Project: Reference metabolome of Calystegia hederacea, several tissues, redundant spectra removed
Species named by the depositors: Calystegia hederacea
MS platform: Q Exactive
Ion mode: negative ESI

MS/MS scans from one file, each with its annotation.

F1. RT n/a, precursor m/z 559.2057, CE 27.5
up to 5%	89.0243 [C3H5O3-]	148.9910 [C4H5O4S-]	191.0560 [C7H11O6-]	85.0295 [C4H5O2-]	125.0243 [C6H5O3-]	152.9862 [C3H5O5S-]	134.9757 [C3H3O4S-]	527.1808 [C21H35O13S-]	149.0453 [C5H9O5-]	113.0244 [C5H5O3-]	122.9757 [C2H3O4S-]	299.0450 [C9H15O9S-]	87.0087 [C3H3O3-]	173.0452 [C7H9O5-]	209.1183 [C12H17O3-]
5 to 30%	225.0072 [C6H9O7S-]	94.9808 [CH3O3S-]	71.0137 [C3H3O2-]	59.0137 [C2H3O2-]	164.9861 [C4H5O5S-]	96.9600 [HO4S-]	79.9573	99.0087 [C4H3O3-]	73.0295 [C3H5O2-]	101.0245 [C4H5O3-]	78.9858 [CH3O2S-]
over 30%	559.2064 [C22H39O14S- (precursor)]	80.9651 [HO3S-]
Which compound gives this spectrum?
Ion C22H39O14S-, likely [M-H]- of C22H40O14S; structure open. (p = 0.92)

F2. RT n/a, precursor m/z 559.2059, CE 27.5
up to 5%	148.9911 [C4H5O4S-]	122.9758 [C2H3O4S-]	134.9757 [C3H3O4S-]	209.1183 [C12H17O3-]	101.0243 [C4H5O3-]	106.9808 [C2H3O3S-]	125.0242 [C6H5O3-]	206.9969	299.0433	85.0294	182.9966	73.0295	96.9600	243.0177	527.1798	59.0137	87.0086	99.0086	97.0295
5 to 30%	225.0073 [C6H9O7S-]	94.9808 [CH3O3S-]	164.9862 [C4H5O5S-]	79.9573	71.0137 [C3H3O2-]	152.9863 [C3H5O5S-]	78.9858 [CH3O2S-]
over 30%	559.2058 [C22H39O14S- (precursor)]	80.9651 [HO3S-]
What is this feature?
Ion C22H39O14S-, likely [M-H]- of C22H40O14S; structure open. (p = 0.93)

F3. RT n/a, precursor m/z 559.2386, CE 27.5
up to 5%	203.0557 [C8H11O6-]
5 to 30%	89.0244 [C3H5O3-]	73.0294 [C3H5O2-]	367.1754	113.0244 [C5H5O3-]	152.0842 [C9H12O2-•]	101.0243 [C4H5O3-]	427.1966	85.0294 [C4H5O2-]	191.0559 [C7H11O6-]	149.0454 [C5H9O5-]	499.2177	223.1337 [C13H19O3-]	161.0453 [C6H9O5-]	385.1863	138.0685	151.0763 [C9H11O2-]	479.0641	314.9966	131.0351 [C5H7O4-]	83.0138 [C4H3O2-]
over 30%	559.2386 [C26H39O13- (precursor)]	59.0137 [C2H3O2-]	99.0087 [C4H3O3-]	205.1230 [C13H17O2-]	517.2282	71.0138 [C3H3O2-]	153.0919 [C9H13O2-]
Best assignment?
Ion formula C26H39O13-; adduct and structure open. (p = 0.92)

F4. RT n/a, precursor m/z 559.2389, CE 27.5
up to 5%	83.0138 [C4H3O2-]
5 to 30%	89.0244 [C3H5O3-]	367.1756	73.0294 [C3H5O2-]	113.0244 [C5H5O3-]	152.0842 [C9H12O2-•]	101.0244 [C4H5O3-]	427.1966	191.0559 [C7H11O6-]	149.0454 [C5H9O5-]	85.0294 [C4H5O2-]	499.2178	479.0644	223.1337 [C13H19O3-]	161.0455 [C6H9O5-]	314.9966	385.1864 [C19H29O8-]	151.0763 [C9H11O2-]	138.0685	131.0350 [C5H7O4-]	203.0560 [C8H11O6-]
over 30%	559.2388 [C26H39O13- (precursor)]	59.0138 [C2H3O2-]	99.0087 [C4H3O3-]	205.1231 [C13H17O2-]	517.2281	153.0920 [C9H13O2-]	71.0138 [C3H3O2-]
Identity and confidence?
Ion formula C26H39O13-; adduct and structure open. (p = 0.92)

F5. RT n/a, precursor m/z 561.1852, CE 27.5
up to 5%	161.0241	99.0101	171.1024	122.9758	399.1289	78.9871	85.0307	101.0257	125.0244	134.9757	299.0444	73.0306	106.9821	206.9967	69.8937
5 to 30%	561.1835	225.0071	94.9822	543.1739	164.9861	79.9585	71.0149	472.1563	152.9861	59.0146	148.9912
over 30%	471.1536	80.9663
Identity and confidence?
Not annotated.

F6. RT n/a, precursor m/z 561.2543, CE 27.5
up to 5%	471.1527	137.0971 [C9H13O-]	131.0350 [C5H7O4-]	83.0138 [C4H3O2-]	125.0242 [C6H5O3-]	80.9651	387.2016	520.2484	429.2123
5 to 30%	189.1283 [C13H17O-]	207.1388 [C13H19O2-]	113.0244 [C5H5O3-]	89.0244 [C3H5O3-]	101.0244 [C4H5O3-]	73.0294 [C3H5O2-]	85.0294 [C4H5O2-]	123.0815 [C8H11O-]	501.2336	163.1127 [C11H15O-]	149.0454 [C5H9O5-]	191.0558 [C7H11O6-]	161.0454 [C6H9O5-]	203.0561 [C8H11O6-]
over 30%	59.0137 [C2H3O2-]	561.2548 [C26H41O13- (precursor)]	519.2441	71.0138 [C3H3O2-]	99.0087 [C4H3O3-]
Which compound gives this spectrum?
Ion formula C26H41O13-; adduct and structure open. (p = 0.99)

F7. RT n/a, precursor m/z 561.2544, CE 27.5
up to 5%	149.0453 [C5H9O5-]	387.2019	191.0559 [C7H11O6-]	137.0972	225.1494	501.2336	83.0137	520.2472	119.0348	95.0138	131.0349	203.0565
5 to 30%	207.1387 [C13H19O2-]	189.1283 [C13H17O-]	99.0087 [C4H3O3-]	73.0294 [C3H5O2-]	101.0243 [C4H5O3-]	89.0244 [C3H5O3-]	113.0244 [C5H5O3-]	123.0815 [C8H11O-]	163.1127 [C11H15O-]	85.0294 [C4H5O2-]	161.0453 [C6H9O5-]	429.2129 [C21H33O9-]
over 30%	561.2544 [C26H41O13- (precursor)]	59.0137 [C2H3O2-]	519.2440	71.0138 [C3H3O2-]
Annotation?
Ion C26H41O13-, likely [M-H]- of C26H42O13; structure open. (p = 0.99)

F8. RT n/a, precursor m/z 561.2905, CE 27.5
5 to 30%	101.0244 [C4H5O3-]	185.1182 [C10H17O3-]	89.0244 [C3H5O3-]	173.0459 [C7H9O5-]	191.1443 [C13H19O-]	113.0246 [C5H5O3-]	85.0294 [C4H5O2-]	93.0343 [C6H5O-]	61.9882	97.0658 [C6H9O-]	163.1125 [C11H15O-]	227.1283	207.1016	161.0449	167.1070	83.0137 [C4H3O2-]	171.1022 [C9H15O3-]	87.0088 [C3H3O3-]	83.0500 [C5H7O-]
over 30%	289.1807 [C18H25O3-]	59.0137 [C2H3O2-]	307.1909	209.1178	191.0558 [C7H11O6-]	245.1908 [C17H25O-]	253.0928 [C9H17O8-]	71.0137 [C3H3O2-]	125.0970 [C8H13O-]
Annotation?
Ion formula C27H45O12-; adduct and structure open. (p = 0.97)

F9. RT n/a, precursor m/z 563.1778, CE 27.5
up to 5%	150.0322	137.0244 [C7H5O3-]	111.0451 [C6H7O2-]	155.0349 [C7H7O4-]	165.0556 [C9H9O3-]	191.0558 [C7H11O6-]	134.0374	341.1031	521.2555	99.0087	113.0245	89.0243	85.0295	175.0247	101.0243	60.9930	178.0269	174.0487	195.0660	87.0087
5 to 30%	93.0345 [C6H5O-]	59.0138 [C2H3O2-]	88.9880 [C2HO4-]	71.0138 [C3H3O2-]	193.0502 [C10H9O4-]	67.0189 [C4H3O-]	96.9601
over 30%	173.0453 [C7H9O5-]
Which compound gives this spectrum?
Ion C27H31O13-, likely [M-H]- of C27H32O13; structure open. (p = 0.98)

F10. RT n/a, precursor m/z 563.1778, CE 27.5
up to 5%	150.0322	137.0244 [C7H5O3-]	111.0451 [C6H7O2-]	155.0349 [C7H7O4-]	165.0556 [C9H9O3-]	191.0558 [C7H11O6-]	134.0374	341.1031	521.2555	99.0087	113.0245	89.0243	85.0295	175.0247	101.0243	60.9930	178.0269	174.0487	195.0660	87.0087
5 to 30%	93.0345 [C6H5O-]	59.0138 [C2H3O2-]	88.9880 [C2HO4-]	71.0138 [C3H3O2-]	193.0502 [C10H9O4-]	67.0189 [C4H3O-]	96.9601
over 30%	173.0453 [C7H9O5-]
What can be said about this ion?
Ion C27H31O13-, likely [M-H]- of C27H32O13; structure open. (p = 0.98)

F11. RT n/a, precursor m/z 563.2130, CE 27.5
up to 5%	71.0137 [C3H3O2-]	109.0292 [C6H5O2-]	353.1382	155.0350	423.1292
5 to 30%	563.2131 [C28H35O12- (precursor)]	352.0797 [C16H16O9-•]	179.0349 [C9H7O4-]	345.1703	85.0294 [C4H5O2-]	134.0373	178.0271	137.0245 [C7H5O3-]	308.0903	111.0451 [C6H7O2-]	327.1592	87.0086 [C3H3O3-]	151.0399 [C8H7O3-]	545.2023 [C28H33O11-]	67.0189 [C4H3O-]	59.0137 [C2H3O2-]	133.0293 [C8H5O2-]	233.0831 [C13H13O4-]
over 30%	191.0559 [C7H11O6-]	173.0453 [C7H9O5-]	135.0452 [C8H7O2-]	93.0345 [C6H5O-]	371.1496
What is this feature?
Ion formula C28H35O12-; adduct and structure open. (p = 0.98)

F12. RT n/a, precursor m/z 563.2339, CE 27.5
up to 5%	189.0919 [C12H13O2-]	107.0502 [C7H7O-]	179.0567 [C6H11O6-]	205.1228	371.1489	203.1077 [C13H15O2-]	61.9883
5 to 30%	191.0560 [C7H11O6-]	71.0138 [C3H3O2-]	89.0245 [C3H5O3-]	173.0453 [C7H9O5-]	101.0243 [C4H5O3-]	187.1129 [C13H15O-]	85.0295 [C4H5O2-]	161.0972 [C11H13O-]	93.0346 [C6H5O-]	96.9599	113.0245 [C5H5O3-]	87.0087 [C3H3O3-]	119.0350 [C4H7O4-]	249.1127	313.1134	151.0611 [C5H11O5-]	112.9372	329.1390	207.1020
over 30%	563.2333 [C25H39O14- (precursor)]	59.0138 [C2H3O2-]
Identity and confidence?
Ion C25H39O14-, likely [M-H]- of C25H40O14; structure open. (p = 0.95)

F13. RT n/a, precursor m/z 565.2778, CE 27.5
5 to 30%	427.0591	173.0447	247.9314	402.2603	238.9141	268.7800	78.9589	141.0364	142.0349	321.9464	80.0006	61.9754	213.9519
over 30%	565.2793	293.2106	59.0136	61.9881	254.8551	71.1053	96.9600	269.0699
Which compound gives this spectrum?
Unknown.

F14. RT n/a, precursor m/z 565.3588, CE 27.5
up to 5%	96.9600	73.0294 [C3H5O2-]	57.0344 [C3H5O-]	83.0138 [C4H3O2-]	565.3586 [C28H53O11- (precursor)]	201.1491	359.2801	171.1392	61.9883	99.0088	524.3517
5 to 30%	523.3481	71.0138 [C3H3O2-]	361.2955	506.3410	85.0295 [C4H5O2-]	101.0244 [C4H5O3-]	113.0244 [C5H5O3-]
over 30%	505.3377 [C26H49O9-]	59.0137 [C2H3O2-]
What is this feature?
Ion formula C28H53O11-; adduct and structure open. Class: Fatty Acyls. (p = 0.98)

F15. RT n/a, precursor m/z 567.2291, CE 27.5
up to 5%	191.0557 [C7H11O6-]	96.9601	87.0086 [C3H3O3-]	209.1179 [C12H17O3-]	523.2788	73.0294 [C3H5O2-]	85.0295 [C4H5O2-]	406.1791	113.0244	244.1266	315.1440	357.1319	93.0343	57.0343
5 to 30%	183.1025 [C10H15O3-]	139.1128 [C9H15O-]	345.1549	225.1131 [C12H17O4-]	181.1231 [C11H17O2-]	71.0138 [C3H3O2-]	199.1336 [C11H19O3-]	89.0246 [C3H5O3-]	101.0245 [C4H5O3-]
over 30%	567.2285 [C24H39O15- (precursor)]	243.1235 [C12H19O5-]	405.1759	59.0138 [C2H3O2-]	285.1340
Identity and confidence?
Ion C24H39O15-, likely [M-H]- of C24H40O15; structure open. (p = 0.98)

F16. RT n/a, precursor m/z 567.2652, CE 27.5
up to 5%	549.2540	119.0350 [C4H7O4-]	209.1178	279.1087 [C11H19O8-]	225.1494 [C13H21O3-]	297.1191 [C11H21O9-]	83.0140 [C4H3O2-]	191.0566 [C7H11O6-]	99.0451 [C5H7O2-]	161.0452	179.0560	269.1389	81.0345	99.0088	287.1504	339.1288
5 to 30%	227.1286 [C12H19O4-]	71.0138 [C3H3O2-]	96.9600	101.0243 [C4H5O3-]	89.0244 [C3H5O3-]	73.0293 [C3H5O2-]	61.9883	135.0663 [C5H11O4-]	113.0245 [C5H5O3-]	85.0295 [C4H5O2-]
over 30%	567.2653 [C25H43O14- (precursor)]	59.0138 [C2H3O2-]
What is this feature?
Ion formula C25H43O14-; adduct and structure open. (p = 1.00)

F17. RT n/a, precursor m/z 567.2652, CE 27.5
up to 5%	209.1183 [C12H17O3-]	225.1496 [C13H21O3-]	119.0349 [C4H7O4-]	279.1076	83.0139 [C4H3O2-]	161.0454	99.0451	523.2826	87.0089	269.1394	179.0561	191.0562	339.1292	207.1395	69.9770	95.0140
5 to 30%	227.1287 [C12H19O4-]	71.0138 [C3H3O2-]	89.0244 [C3H5O3-]	101.0244 [C4H5O3-]	73.0294 [C3H5O2-]	135.0663 [C5H11O4-]	85.0295 [C4H5O2-]	549.2568 [C25H41O13-]	113.0245 [C5H5O3-]	297.1184
over 30%	567.2653 [C25H43O14- (precursor)]	59.0138 [C2H3O2-]
Best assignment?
Ion C25H43O14-, likely [M-H]- of C25H44O14; structure open. (p = 0.98)

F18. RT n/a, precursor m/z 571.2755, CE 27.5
up to 5%	83.0139 [C4H3O2-]	143.0347 [C6H7O4-]	529.2632	155.0352 [C7H7O4-]	119.0348	527.2500	95.0138	97.0294	335.0958	173.0451	87.0087
5 to 30%	73.0294 [C3H5O2-]	203.0560 [C8H11O6-]	113.0244 [C5H5O3-]	101.0243 [C4H5O3-]	131.0349 [C5H7O4-]	161.0454 [C6H9O5-]	85.0295 [C4H5O2-]	233.0664 [C9H13O7-]	571.2732 [C28H43O12- (precursor)]	125.0245 [C6H5O3-]
over 30%	99.0087 [C4H3O3-]	59.0138 [C2H3O2-]	149.0454 [C5H9O5-]	191.0560 [C7H11O6-]	89.0244 [C3H5O3-]	71.0138 [C3H3O2-]
Annotation?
Ion C28H43O12-, likely [M-H]- of C28H44O12; structure open. (p = 0.97)

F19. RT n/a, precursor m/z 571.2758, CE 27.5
up to 5%	168.0784	80.9650	119.0349 [C4H7O4-]	143.0347	421.2237	87.0087	271.1683	149.0454	133.0506
5 to 30%	73.0294 [C3H5O2-]	511.2532	71.0138 [C3H3O2-]	96.9600	101.0244 [C4H5O3-]	191.0560 [C7H11O6-]	113.0245 [C5H5O3-]	451.2327	89.0242 [C3H5O3-]	83.0138 [C4H3O2-]	173.0453 [C7H9O5-]	87.0451 [C4H7O2-]	161.0453 [C6H9O5-]	85.0294 [C4H5O2-]	61.9882	93.0344 [C6H5O-]	433.2209
over 30%	59.0137 [C2H3O2-]	493.2431
Annotation?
Ion formula C28H43O12-; adduct and structure open. (p = 0.97)

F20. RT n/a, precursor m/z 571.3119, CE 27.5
up to 5%	73.0294 [C3H5O2-]	173.0452	161.0448	191.0557	61.9881	527.3210	99.0087 [C4H3O3-]	96.9600
5 to 30%	467.3009	71.0138 [C3H3O2-]	485.3122 [C26H45O8-]	101.0243 [C4H5O3-]	85.0294 [C4H5O2-]	113.0244 [C5H5O3-]
over 30%	59.0137 [C2H3O2-]
Best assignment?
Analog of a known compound (C=C1C(OC2OC(CO)C(O)C(O)C2O)CC2C(C)(C)C(O)CCC2(C)C1CCC(C)=CCOC(=O)CC(=O)O); mass difference +2.0157, +H2. So [M-H]- of C29H48O11.

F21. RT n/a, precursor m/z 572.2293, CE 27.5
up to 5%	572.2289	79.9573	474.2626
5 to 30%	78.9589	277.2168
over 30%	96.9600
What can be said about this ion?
Unassigned.

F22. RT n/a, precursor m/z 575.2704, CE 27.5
up to 5%	149.0454 [C5H9O5-]	131.0349 [C5H7O4-]	533.2607	72.9930	557.1908	87.0087	225.0069	93.0345	173.0454	58.0058	99.0087
5 to 30%	73.0294 [C3H5O2-]	119.0349 [C4H7O4-]	85.0295 [C4H5O2-]	161.0453 [C6H9O5-]	179.0560 [C6H11O6-]	80.9651	191.0561 [C7H11O6-]	83.0138 [C4H3O2-]	515.2491	95.0139 [C5H3O2-]	143.0349 [C6H7O4-]	96.9601
over 30%	59.0138 [C2H3O2-]	71.0138 [C3H3O2-]	89.0244 [C3H5O3-]	101.0244 [C4H5O3-]	113.0244 [C5H5O3-]
Best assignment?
Ion formula C27H43O13-; adduct and structure open. (p = 1.00)
